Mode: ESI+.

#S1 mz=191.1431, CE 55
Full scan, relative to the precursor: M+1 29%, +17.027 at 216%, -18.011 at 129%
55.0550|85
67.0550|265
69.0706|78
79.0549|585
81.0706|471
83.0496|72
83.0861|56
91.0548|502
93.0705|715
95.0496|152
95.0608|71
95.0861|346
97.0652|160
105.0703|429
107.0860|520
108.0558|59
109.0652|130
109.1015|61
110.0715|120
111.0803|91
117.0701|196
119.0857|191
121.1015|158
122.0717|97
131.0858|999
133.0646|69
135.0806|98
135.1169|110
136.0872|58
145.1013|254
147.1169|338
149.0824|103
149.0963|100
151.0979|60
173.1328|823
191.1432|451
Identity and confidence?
The ion is C13H19O+. RT 14.6 min.
Peak assignments: 55.0550 C4H7+ loss of C9H12O; 67.0550 C5H7+ loss of C8H12O; 69.0706 C5H9+ loss of C8H10O; 79.0549 C6H7+ loss of C7H12O; 81.0706 C6H9+ loss of C7H10O; 83.0496 C5H7O+ loss of C8H12; 83.0861 C6H11+ loss of C7H8O; 91.0548 C7H7+ loss of C6H12O; 93.0705 C7H9+ loss of C6H10O; 95.0496 C6H7O+ loss of C7H12; 95.0861 C7H11+ loss of C6H8O; 97.0652 C6H9O+ loss of C7H10; 105.0703 C8H9+ loss of C5H10O; 107.0860 C8H11+ loss of C5H8O; 109.0652 C7H9O+ loss of C6H10; 109.1015 C8H13+ loss of C5H6O; 111.0803 C7H11O+ loss of C6H8; 117.0701 C9H9+ loss of C4H10O; 119.0857 C9H11+ loss of C4H8O; 121.1015 C9H13+ loss of C4H6O; 131.0858 C10H11+ loss of C3H8O; 133.0646 C9H9O+ loss of C4H10; 135.0806 C9H11O+ loss of C4H8; 135.1169 C10H15+ loss of C3H4O; 145.1013 C11H13+ loss of C2H6O; 147.1169 C11H15+ loss of C2H4O; 149.0963 C10H13O+ loss of C3H6; 173.1328 C13H17+ loss of H2O; 191.1432 precursor

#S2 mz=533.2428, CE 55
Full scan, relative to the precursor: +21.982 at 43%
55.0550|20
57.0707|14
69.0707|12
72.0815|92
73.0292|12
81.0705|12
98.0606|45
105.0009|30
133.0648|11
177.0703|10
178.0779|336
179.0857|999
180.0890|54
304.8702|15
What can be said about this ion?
The ion is C34H33N2O4+. RT 14.6 min.
Peak assignments: 72.0815 C4H10N+; 98.0606 C5H8NO+; 178.0779 C14H10+•; 179.0857 C14H11+

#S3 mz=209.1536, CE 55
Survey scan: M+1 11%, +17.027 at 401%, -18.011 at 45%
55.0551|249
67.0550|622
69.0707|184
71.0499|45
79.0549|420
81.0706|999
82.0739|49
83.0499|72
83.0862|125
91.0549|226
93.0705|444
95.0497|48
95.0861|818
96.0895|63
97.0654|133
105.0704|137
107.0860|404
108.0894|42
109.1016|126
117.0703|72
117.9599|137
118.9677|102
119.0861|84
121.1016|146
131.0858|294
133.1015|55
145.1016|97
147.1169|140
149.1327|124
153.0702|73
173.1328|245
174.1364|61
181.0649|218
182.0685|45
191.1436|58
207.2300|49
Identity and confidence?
The ion is C13H21O2+. RT 14.6 min.
Peak assignments: 55.0551 C4H7+ loss of C9H14O2; 67.0550 C5H7+ loss of C8H14O2; 69.0707 C5H9+ loss of C8H12O2; 71.0499 C4H7O+ loss of C9H14O; 79.0549 C6H7+ loss of C7H14O2; 81.0706 C6H9+ loss of C7H12O2; 83.0499 C5H7O+ loss of C8H14O; 83.0862 C6H11+ loss of C7H10O2; 91.0549 C7H7+ loss of C6H14O2; 93.0705 C7H9+ loss of C6H12O2; 95.0497 C6H7O+ loss of C7H14O; 95.0861 C7H11+ loss of C6H10O2; 97.0654 C6H9O+ loss of C7H12O; 105.0704 C8H9+ loss of C5H12O2; 107.0860 C8H11+ loss of C5H10O2; 109.1016 C8H13+ loss of C5H8O2; 119.0861 C9H11+ loss of C4H10O2; 121.1016 C9H13+ loss of C4H8O2; 131.0858 C10H11+ loss of C3H10O2; 133.1015 C10H13+ loss of C3H8O2; 145.1016 C11H13+ loss of C2H8O2; 147.1169 C11H15+ loss of C2H6O2; 149.1327 C11H17+ loss of C2H4O2; 173.1328 C13H17+ loss of 2 H2O; 191.1436 C13H19O+ loss of H2O

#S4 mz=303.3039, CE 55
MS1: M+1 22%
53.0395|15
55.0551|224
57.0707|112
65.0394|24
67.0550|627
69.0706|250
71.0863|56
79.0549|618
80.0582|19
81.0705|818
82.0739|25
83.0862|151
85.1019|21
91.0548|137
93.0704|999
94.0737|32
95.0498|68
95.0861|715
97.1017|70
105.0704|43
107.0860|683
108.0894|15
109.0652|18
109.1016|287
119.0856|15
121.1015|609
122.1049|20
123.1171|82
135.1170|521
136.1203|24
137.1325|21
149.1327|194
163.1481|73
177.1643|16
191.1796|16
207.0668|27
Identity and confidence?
The ion is C22H39+. RT 14.7 min.
Ranked candidates for C22H40O [M+H-H2O]+: 2-ethyl-3-[(2Z,5Z)-octadeca-2,5-dienyl]oxirane, CCCCCCCCCCCCC=CCC=CCC1OC1CC: 5%; CCC=CCC=CCC=CC(O)CCCCCCCCCCC (in silico): 3%; 2-dodecyl-3-[(2Z,5Z)-octa-2,5-dienyl]oxirane, CCC=CCC=CCC1OC1CCCCCCCCCCCC: 3%; something else: 89%
Peak assignments: 55.0551 C4H7+; 57.0707 C4H9+; 67.0550 C5H7+; 69.0706 C5H9+; 71.0863 C5H11+; 79.0549 C6H7+; 81.0705 C6H9+; 83.0862 C6H11+; 91.0548 C7H7+; 93.0704 C7H9+; 95.0861 C7H11+; 97.1017 C7H13+; 105.0704 C8H9+ loss of C14H30; 107.0860 C8H11+ loss of C14H28; 109.1016 C8H13+ loss of C14H26; 121.1015 C9H13+ loss of C13H26; 123.1171 C9H15+ loss of C13H24; 135.1170 C10H15+ loss of C12H24; 149.1327 C11H17+ loss of C11H22; 163.1481 C12H19+ loss of C10H20

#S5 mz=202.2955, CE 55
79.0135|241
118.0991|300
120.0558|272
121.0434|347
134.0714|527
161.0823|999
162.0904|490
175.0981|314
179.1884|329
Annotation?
Unassigned. RT 14.6 min.

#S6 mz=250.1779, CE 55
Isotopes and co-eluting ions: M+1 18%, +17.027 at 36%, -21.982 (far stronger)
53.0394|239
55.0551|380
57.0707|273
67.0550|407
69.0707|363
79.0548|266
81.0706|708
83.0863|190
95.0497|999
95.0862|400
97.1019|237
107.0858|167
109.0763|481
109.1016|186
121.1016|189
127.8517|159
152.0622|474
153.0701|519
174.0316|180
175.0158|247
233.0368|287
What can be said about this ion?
The ion is C13H25NNaO2+. This ion alone may not settle the call. RT 14.7 min.
Peak assignments: 53.0394 C4H5+ loss of C9H20NNaO2; 55.0551 C4H7+ loss of C9H18NNaO2; 57.0707 C4H9+ loss of C9H16NNaO2; 67.0550 C5H7+ loss of C8H18NNaO2; 69.0707 C5H9+ loss of C8H16NNaO2; 79.0548 C6H7+ loss of C7H18NNaO2; 81.0706 C6H9+ loss of C7H16NNaO2; 83.0863 C6H11+ loss of C7H14NNaO2; 95.0497 C6H7O+ loss of C7H18NNaO; 95.0862 C7H11+ loss of C6H14NNaO2; 97.1019 C7H13+ loss of C6H12NNaO2; 107.0858 C8H11+ loss of C5H14NNaO2; 109.1016 C8H13+ loss of C5H12NNaO2; 121.1016 C9H13+ loss of C4H12NNaO2

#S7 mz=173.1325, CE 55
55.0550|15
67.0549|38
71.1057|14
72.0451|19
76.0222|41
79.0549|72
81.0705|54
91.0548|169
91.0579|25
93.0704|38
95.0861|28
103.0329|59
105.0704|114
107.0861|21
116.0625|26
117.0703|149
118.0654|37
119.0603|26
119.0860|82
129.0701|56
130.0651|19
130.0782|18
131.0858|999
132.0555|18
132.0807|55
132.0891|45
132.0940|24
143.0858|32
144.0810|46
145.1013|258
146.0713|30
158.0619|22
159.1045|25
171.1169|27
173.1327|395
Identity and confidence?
The ion is C13H17+. RT 14.6 min.
Peak assignments: 79.0549 C6H7+ loss of C7H10; 81.0705 C6H9+ loss of C7H8; 91.0548 C7H7+ loss of C6H10; 105.0704 C8H9+ loss of C5H8; 117.0703 C9H9+ loss of C4H8; 119.0860 C9H11+ loss of C4H6; 129.0701 C10H9+ loss of C3H8; 131.0858 C10H11+ loss of C3H6; 145.1013 C11H13+ loss of C2H4; 173.1327 precursor

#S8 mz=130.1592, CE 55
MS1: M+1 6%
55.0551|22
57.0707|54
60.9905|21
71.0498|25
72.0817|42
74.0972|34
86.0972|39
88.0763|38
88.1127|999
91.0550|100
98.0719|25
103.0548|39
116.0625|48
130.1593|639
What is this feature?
The ion is C8H20N+. Likely class: Organonitrogen compounds. RT 14.7 min.
Peak assignments: 57.0707 C4H9+ loss of C4H11N; 72.0817 C4H10N+ loss of C4H10; 88.1127 C5H14N+ loss of C3H6; 130.1593 precursor

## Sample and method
Species: Bacteroides fragilis
MS platform: Thermo Q-Exactive HF
Study design: Stable isotope-resolved metabolomics of polyamine biosynthesis by gut microbes. Fecal microbes from healthy humans and mice, and single Bacteroides strains, were incubated anaerobically with 13C-labelled inulin. Human and mouse microbiomes are compared.
Preparation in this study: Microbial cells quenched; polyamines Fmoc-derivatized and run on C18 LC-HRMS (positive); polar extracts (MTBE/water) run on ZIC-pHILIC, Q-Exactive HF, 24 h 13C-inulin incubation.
Time: 24 h
Material: microbial cells
Method: Fmoc-derivatization-LC-HRMS
Strain: ATCC 25285
Treatment: 13C-labelled inulin tracer
Title: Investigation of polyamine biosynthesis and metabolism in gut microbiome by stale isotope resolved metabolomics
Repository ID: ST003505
